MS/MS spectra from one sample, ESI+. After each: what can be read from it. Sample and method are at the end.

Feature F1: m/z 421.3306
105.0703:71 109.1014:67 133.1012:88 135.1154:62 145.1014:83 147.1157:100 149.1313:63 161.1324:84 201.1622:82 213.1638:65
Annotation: Peaks explained: 161.1324 C12H17+, 147.1157 C11H15+, 145.1014 C11H13+, 133.1012 C10H13+. Ion formula C26H45O4+; adduct and structure open. Class: Steroids and steroid derivatives. Confidence 0.99. Observed at 7.4 min.

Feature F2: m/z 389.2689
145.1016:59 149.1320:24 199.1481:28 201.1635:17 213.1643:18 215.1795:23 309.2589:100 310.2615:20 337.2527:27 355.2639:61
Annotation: Main product ions: 309.2589 C23H33+, 215.1795 C16H23+, 213.1643 C16H21+, 199.1481 C15H19+, 149.1320 C11H17+, 145.1016 C11H13+. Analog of 12-Ketolithocholic acid (CC(CCC(=O)O)C1CCC2C3CCC4CC(O)CCC4(C)C3CC(=O)C12C); mass difference -2.0157, -H2. So [M+H]+ of C24H36O4. Likely change: two fewer hydrogens (one more ring or double bond). Observed at 7.8 min.

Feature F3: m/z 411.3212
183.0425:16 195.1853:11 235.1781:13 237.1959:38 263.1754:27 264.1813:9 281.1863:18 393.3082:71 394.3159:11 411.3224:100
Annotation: Assigned ions: 393.3082 C23H41N2O3+, 281.1863 C15H25N2O3+, 237.1959 C14H25N2O+. C23H43N2O4+; most likely C23H42N2O4 as [M+H]+. No structure assigned. Confidence 0.74. Observed at 8.1 min.

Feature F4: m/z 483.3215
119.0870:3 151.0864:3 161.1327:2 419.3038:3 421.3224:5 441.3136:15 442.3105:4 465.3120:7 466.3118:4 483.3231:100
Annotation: Fragments: 465.3120 C29H41N2O3+, 441.3136 C27H41N2O3+, 421.3224 C28H41N2O+. The ion is best explained as C29H43N2O4+. Observed at 8.6 min.

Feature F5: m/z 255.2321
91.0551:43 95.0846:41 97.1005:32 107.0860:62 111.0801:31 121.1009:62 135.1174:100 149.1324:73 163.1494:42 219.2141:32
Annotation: Assigned ions: 135.1174 C10H15+, 107.0860 C8H11+. Ion formula C16H31O2+; adduct and structure open. Confidence 1.00. Observed at 9.1 min.

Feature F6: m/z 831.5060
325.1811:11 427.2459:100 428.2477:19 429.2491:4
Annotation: Ion formula C48H72NaO10+; adduct and structure open. Confidence 1.00. Observed at 9.3 min.

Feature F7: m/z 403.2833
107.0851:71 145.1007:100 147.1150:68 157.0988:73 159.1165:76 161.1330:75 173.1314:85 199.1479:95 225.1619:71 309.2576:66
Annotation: Assigned ions: 199.1479 C15H19+, 173.1314 C13H17+, 159.1165 C12H15+, 145.1007 C11H13+. Ion formula C25H39O4+; adduct and structure open. Confidence 0.94. Observed at 9.3 min.
Structure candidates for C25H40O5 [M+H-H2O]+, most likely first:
- COC(=O)CCC(C)C1CCC2C3C(O)CC4CC(O)CCC4(C)C3CC(=O)C12C, p=0.05
- COC(=O)CCC(C)C1CCC2C3CCC4CC(O)CCC4(C)C3CC(=O)OC12C, p=0.05
- none of these, p=0.90

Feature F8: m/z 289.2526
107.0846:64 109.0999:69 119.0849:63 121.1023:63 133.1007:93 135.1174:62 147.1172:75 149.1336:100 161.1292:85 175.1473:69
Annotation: Peaks explained: 175.1473 C13H19+, 149.1336 C11H17+, 147.1172 C11H15+, 133.1007 C10H13+, 109.0999 C8H13+, 107.0846 C8H11+. Ion formula C20H33O+; adduct and structure open. Confidence 1.00. Observed at 9.4 min.

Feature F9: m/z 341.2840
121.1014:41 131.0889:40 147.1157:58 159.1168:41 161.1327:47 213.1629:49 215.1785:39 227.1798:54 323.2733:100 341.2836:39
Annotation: Peaks explained: 323.2733 C24H35+, 227.1798 C17H23+, 213.1629 C16H21+, 147.1157 C11H15+. Ion formula C24H37O+; adduct and structure open. Class: Steroids and steroid derivatives. Confidence 1.00. Observed at 9.9 min.

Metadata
Organisms in the study include: Homo sapiens, Rattus norvegicus
Acquired on: maXis
Preparation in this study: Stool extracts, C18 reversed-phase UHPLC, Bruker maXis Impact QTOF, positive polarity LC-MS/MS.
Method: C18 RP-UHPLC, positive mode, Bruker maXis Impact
Material: stool
Data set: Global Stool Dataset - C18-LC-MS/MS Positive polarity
Tags: Stool
